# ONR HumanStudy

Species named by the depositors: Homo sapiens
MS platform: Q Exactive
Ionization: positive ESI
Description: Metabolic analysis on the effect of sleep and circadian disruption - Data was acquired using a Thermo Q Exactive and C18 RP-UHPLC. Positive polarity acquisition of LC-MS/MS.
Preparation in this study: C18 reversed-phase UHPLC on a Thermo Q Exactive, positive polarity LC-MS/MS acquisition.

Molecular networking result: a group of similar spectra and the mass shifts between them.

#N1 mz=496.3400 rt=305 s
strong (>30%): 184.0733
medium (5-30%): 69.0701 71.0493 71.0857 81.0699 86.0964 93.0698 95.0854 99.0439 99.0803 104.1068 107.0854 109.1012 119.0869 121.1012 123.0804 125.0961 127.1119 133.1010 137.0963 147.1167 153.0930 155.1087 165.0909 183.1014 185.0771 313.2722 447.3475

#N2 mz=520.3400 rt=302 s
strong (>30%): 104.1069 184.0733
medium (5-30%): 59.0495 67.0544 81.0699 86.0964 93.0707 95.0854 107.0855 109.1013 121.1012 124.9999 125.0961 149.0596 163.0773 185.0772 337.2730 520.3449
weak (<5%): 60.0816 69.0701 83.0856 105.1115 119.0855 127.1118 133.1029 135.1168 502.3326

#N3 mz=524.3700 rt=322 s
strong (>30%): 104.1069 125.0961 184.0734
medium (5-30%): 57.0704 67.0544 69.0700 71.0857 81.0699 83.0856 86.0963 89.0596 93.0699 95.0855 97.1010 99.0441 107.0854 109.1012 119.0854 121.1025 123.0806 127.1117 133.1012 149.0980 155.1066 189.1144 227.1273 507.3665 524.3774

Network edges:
N3 - N1: 28.0300 (+C2H4)
N2 - N1: 24.0000 (+C2)

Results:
N3: lysophosphatidylcholine; LPC 18:0; C26H54NO7P; [M+H]+.
N1: lysophosphatidylcholine; LPC 16:0; C24H50NO7P; [M+H]+. The spectrum gives chain length, not branching or attachment site.
N2: LPC 18:2, C26H50NO7P, [M+H]+; lysophosphatidylcholine by its class-specific fragments.
